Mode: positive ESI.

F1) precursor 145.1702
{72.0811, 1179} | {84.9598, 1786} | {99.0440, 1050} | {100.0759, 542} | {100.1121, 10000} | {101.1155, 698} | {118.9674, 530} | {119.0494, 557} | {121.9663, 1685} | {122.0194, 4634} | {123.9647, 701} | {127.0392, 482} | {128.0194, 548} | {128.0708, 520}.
Ion C8H21N2+, likely [M+H]+ of C8H20N2; structure open. RT = 2.1 min.
Peak formulas, by exact mass: m/z 100.1121 C6H14N+ loss of C2H7N; m/z 72.0811 C4H10N+ loss of C4H11N

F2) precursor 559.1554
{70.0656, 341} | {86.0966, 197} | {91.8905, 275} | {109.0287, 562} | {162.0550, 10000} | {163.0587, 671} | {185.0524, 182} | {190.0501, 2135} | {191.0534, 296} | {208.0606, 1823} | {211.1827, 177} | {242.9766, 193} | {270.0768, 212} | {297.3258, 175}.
Unassigned. RT = 2.8 min

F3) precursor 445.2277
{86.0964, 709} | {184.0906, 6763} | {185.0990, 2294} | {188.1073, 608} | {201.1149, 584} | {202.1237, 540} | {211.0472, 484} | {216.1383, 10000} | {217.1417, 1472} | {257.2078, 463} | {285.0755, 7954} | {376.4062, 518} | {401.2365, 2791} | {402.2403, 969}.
Unknown. RT = 2.7 min

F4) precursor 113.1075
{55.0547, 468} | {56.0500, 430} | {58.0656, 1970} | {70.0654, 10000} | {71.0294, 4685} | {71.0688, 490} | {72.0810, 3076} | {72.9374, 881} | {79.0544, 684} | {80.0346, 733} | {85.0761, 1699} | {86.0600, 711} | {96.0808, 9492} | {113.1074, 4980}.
The ion is C6H13N2+. RT = 4.0 min.
Peak formulas, by exact mass: m/z 113.1074 precursor; m/z 96.0808 C6H10N+ loss of NH3; m/z 85.0761 C4H9N2+ loss of C2H4; m/z 72.0810 C4H10N+ loss of C2H3N; m/z 70.0654 C4H8N+ loss of C2H5N; m/z 58.0656 C3H8N+ loss of C3H5N; m/z 56.0500 C3H6N+ loss of C3H7N; m/z 55.0547 C4H7+ loss of C2H6N2

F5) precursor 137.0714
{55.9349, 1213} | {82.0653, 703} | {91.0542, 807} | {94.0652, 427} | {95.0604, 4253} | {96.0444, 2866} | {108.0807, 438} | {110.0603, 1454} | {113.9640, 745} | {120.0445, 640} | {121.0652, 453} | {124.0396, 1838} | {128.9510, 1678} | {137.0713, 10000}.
The ion is C7H9N2O+. RT = 1.6 min.
Peak formulas, by exact mass: m/z 137.0713 precursor; m/z 120.0445 C7H6NO+ loss of NH3; m/z 110.0603 C6H8NO+ loss of HCN; m/z 96.0444 C5H6NO+ loss of C2H3N; m/z 95.0604 C5H7N2+ loss of C2H2O; m/z 94.0652 C6H8N+ loss of HNCO; m/z 82.0653 C5H8N+ loss of C2HNO

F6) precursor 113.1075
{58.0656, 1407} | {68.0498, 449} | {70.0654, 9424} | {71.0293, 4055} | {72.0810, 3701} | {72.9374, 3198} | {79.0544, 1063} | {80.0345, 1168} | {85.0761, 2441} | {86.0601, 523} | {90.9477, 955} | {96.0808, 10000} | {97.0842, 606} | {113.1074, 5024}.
The ion is C6H13N2+. RT = 3.3 min.
Peak formulas, by exact mass: m/z 113.1074 precursor; m/z 96.0808 C6H10N+ loss of NH3; m/z 85.0761 C4H9N2+ loss of C2H4; m/z 72.0810 C4H10N+ loss of C2H3N; m/z 70.0654 C4H8N+ loss of C2H5N; m/z 68.0498 C4H6N+ loss of C2H7N; m/z 58.0656 C3H8N+ loss of C3H5N

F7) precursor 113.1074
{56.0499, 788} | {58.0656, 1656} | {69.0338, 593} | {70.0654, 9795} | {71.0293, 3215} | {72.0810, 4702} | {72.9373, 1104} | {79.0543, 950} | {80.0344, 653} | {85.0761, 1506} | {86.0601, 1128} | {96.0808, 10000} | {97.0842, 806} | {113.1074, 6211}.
The ion is C6H13N2+. RT = 4.3 min.
Peak formulas, by exact mass: m/z 113.1074 precursor; m/z 96.0808 C6H10N+ loss of NH3; m/z 85.0761 C4H9N2+ loss of C2H4; m/z 72.0810 C4H10N+ loss of C2H3N; m/z 70.0654 C4H8N+ loss of C2H5N; m/z 58.0656 C3H8N+ loss of C3H5N; m/z 56.0499 C3H6N+ loss of C3H7N

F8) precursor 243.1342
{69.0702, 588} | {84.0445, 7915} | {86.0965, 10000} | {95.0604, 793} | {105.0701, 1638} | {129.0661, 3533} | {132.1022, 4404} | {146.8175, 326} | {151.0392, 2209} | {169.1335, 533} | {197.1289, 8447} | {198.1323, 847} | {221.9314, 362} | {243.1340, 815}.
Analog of Pyroglutamylvaline (CC(C)C(NC(=O)C1CCC(=O)N1)C(=O)O); mass difference +14.0157, +CH2. 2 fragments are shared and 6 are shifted. Ion C11H19N2O4+, neutral C11H18N2O4. The formula is firmer than the structure. RT = 2.2 min.
Peak formulas, by exact mass: m/z 243.1340 precursor; m/z 197.1289 C10H17N2O2+ loss of CH2O2; m/z 169.1335 C9H17N2O+ loss of C2H2O3; m/z 132.1022 C6H14NO2+; m/z 129.0661 C5H9N2O2+; m/z 86.0965 C5H12N+; m/z 84.0445 C4H6NO+; m/z 69.0702 C5H9+

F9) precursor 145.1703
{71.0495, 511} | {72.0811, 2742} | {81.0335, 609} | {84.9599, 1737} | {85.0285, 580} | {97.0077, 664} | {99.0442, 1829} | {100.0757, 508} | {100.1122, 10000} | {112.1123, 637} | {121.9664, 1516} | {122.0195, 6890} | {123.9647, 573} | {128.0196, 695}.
Ion C8H21N2+, likely [M+H]+ of C8H20N2; structure open. Class: Organonitrogen compounds. RT = 1.7 min.
Peak formulas, by exact mass: m/z 100.1122 C6H14N+ loss of C2H7N; m/z 72.0811 C4H10N+ loss of C4H11N

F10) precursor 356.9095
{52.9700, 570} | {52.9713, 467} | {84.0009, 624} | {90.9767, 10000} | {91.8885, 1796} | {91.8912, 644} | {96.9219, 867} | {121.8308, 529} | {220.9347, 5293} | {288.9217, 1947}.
No confident match or formula. RT = 4.2 min

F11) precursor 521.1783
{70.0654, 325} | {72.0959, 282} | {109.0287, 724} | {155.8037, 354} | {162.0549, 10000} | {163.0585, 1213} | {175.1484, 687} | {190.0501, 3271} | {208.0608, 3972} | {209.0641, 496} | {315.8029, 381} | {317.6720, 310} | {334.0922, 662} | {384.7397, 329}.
No annotation. RT = 2.8 min

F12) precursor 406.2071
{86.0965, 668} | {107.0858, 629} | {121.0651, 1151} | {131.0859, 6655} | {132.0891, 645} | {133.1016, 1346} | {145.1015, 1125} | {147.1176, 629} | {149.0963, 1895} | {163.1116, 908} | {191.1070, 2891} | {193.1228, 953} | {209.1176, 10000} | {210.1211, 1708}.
Ion C18H32NO9+, likely [M+NH4]+ of C18H28O9; structure open. RT = 2.2 min.
Peak formulas, by exact mass: m/z 209.1176 C12H17O3+; m/z 193.1228 C12H17O2+; m/z 191.1070 C12H15O2+; m/z 163.1116 C11H15O+; m/z 149.0963 C10H13O+; m/z 147.1176 C11H15+; m/z 145.1015 C11H13+; m/z 133.1016 C10H13+; m/z 131.0859 C10H11+; m/z 121.0651 C8H9O+; m/z 107.0858 C8H11+
Possible structures for C18H28O9 [M+NH4]+ (probability): 14% CC=CC(CC1C(=O)CCC1CC(=O)O)OC1OC(CO)C(O)C(O)C1O; 14% beta-Glucopyranosyl-11-hydroxyjasmonic acid, CC(C=CCC1C(=O)CCC1CC(=O)O)OC1OC(CO)C(O)C(O)C1O; 9% O=C(O)CC1CCC(=O)C1CCC=CCOC1OC(CO)C(O)C(O)C1O; 5% O=C(O)CC1CCC(=O)C1CC=CCCOC1C(CO)OC(O)C(O)C1O; 58% other

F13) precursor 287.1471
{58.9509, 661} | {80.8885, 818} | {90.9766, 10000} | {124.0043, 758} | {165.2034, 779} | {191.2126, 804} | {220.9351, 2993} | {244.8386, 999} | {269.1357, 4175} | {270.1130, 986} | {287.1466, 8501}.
No confident match or formula. RT = 3.0 min

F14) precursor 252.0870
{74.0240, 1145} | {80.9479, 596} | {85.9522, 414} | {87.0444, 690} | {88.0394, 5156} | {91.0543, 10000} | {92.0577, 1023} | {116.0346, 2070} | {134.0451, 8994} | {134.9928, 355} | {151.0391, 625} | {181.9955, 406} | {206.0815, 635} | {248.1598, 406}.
[M+H]+, C12H13NO5, O=C(O)CC(NC(=O)Cc1ccccc1)C(=O)O, Phenylacetylaspartic acid [level 2]. RT = 2.2 min.
Peak formulas, by exact mass: m/z 206.0815 C11H12NO3+ loss of CH2O2; m/z 134.0451 C4H8NO4+ (piece *NC(CC(=O)O)C(=O)O); m/z 116.0346 C4H6NO3+; m/z 91.0543 C7H7+ benzyl/tropylium; m/z 88.0394 C3H6NO2+; m/z 74.0240 C2H4NO2+

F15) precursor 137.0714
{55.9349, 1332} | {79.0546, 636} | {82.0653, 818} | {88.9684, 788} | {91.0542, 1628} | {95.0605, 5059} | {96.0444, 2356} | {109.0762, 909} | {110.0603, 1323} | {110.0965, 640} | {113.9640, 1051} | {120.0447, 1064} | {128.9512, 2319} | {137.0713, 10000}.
The ion is C7H9N2O+. RT = 1.7 min.
Peak formulas, by exact mass: m/z 137.0713 precursor; m/z 120.0447 C7H6NO+ loss of NH3; m/z 110.0603 C6H8NO+ loss of HCN; m/z 109.0762 C6H9N2+ loss of CO; m/z 96.0444 C5H6NO+ loss of C2H3N; m/z 95.0605 C5H7N2+ loss of C2H2O; m/z 82.0653 C5H8N+ loss of C2HNO; m/z 79.0546 C6H7+ loss of CH2N2O

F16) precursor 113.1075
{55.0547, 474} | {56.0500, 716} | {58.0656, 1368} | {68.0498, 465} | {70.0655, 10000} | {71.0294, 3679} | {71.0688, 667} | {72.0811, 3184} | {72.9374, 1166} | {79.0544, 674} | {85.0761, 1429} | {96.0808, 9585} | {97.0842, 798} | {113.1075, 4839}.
The ion is C6H13N2+. RT = 3.8 min.
Peak formulas, by exact mass: m/z 113.1075 precursor; m/z 96.0808 C6H10N+ loss of NH3; m/z 85.0761 C4H9N2+ loss of C2H4; m/z 72.0811 C4H10N+ loss of C2H3N; m/z 70.0655 C4H8N+ loss of C2H5N; m/z 68.0498 C4H6N+ loss of C2H7N; m/z 58.0656 C3H8N+ loss of C3H5N; m/z 56.0500 C3H6N+ loss of C3H7N; m/z 55.0547 C4H7+ loss of C2H6N2

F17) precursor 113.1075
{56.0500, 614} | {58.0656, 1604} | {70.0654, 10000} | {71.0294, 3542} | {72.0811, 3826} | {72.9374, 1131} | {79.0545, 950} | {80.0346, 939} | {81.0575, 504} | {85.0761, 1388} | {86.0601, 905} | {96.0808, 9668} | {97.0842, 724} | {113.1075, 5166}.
The ion is C6H13N2+. RT = 4.1 min.
Peak formulas, by exact mass: m/z 113.1075 precursor; m/z 96.0808 C6H10N+ loss of NH3; m/z 85.0761 C4H9N2+ loss of C2H4; m/z 72.0811 C4H10N+ loss of C2H3N; m/z 70.0654 C4H8N+ loss of C2H5N; m/z 58.0656 C3H8N+ loss of C3H5N; m/z 56.0500 C3H6N+ loss of C3H7N

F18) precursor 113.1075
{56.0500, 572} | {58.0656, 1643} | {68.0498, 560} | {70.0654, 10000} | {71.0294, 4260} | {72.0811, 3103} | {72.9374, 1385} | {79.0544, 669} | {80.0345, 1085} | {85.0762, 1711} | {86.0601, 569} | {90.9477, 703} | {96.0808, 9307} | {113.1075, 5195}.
The ion is C6H13N2+. RT = 3.6 min.
Peak formulas, by exact mass: m/z 113.1075 precursor; m/z 96.0808 C6H10N+ loss of NH3; m/z 85.0762 C4H9N2+ loss of C2H4; m/z 72.0811 C4H10N+ loss of C2H3N; m/z 70.0654 C4H8N+ loss of C2H5N; m/z 68.0498 C4H6N+ loss of C2H7N; m/z 58.0656 C3H8N+ loss of C3H5N; m/z 56.0500 C3H6N+ loss of C3H7N

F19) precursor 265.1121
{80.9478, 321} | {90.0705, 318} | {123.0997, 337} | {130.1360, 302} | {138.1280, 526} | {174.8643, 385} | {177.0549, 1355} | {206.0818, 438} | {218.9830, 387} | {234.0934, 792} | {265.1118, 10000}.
No confident match or formula. RT = 2.1 min

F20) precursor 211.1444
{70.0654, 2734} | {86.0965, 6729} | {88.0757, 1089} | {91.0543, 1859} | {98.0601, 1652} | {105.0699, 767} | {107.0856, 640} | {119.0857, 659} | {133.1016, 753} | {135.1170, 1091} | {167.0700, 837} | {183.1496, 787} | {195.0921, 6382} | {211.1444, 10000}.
The ion is C11H19N2O2+. Class: Carboxylic acids and derivatives. RT = 2.6 min.
Peak formulas, by exact mass: m/z 211.1444 precursor; m/z 183.1496 C10H19N2O+ loss of CO; m/z 135.1170 C10H15+ loss of CH4N2O2; m/z 133.1016 C10H13+ loss of CH6N2O2; m/z 119.0857 C9H11+ loss of C2H8N2O2; m/z 107.0856 C8H11+; m/z 105.0699 C8H9+; m/z 98.0601 C5H8NO+; m/z 91.0543 C7H7+; m/z 88.0757 C4H10NO+; m/z 86.0965 C5H12N+; m/z 70.0654 C4H8N+

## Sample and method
Source: Mus musculus
MS platform: Q Exactive
This injection: blank injection
This injection: material: feces
Data set: Mono-Colonized GF Reporter Mice
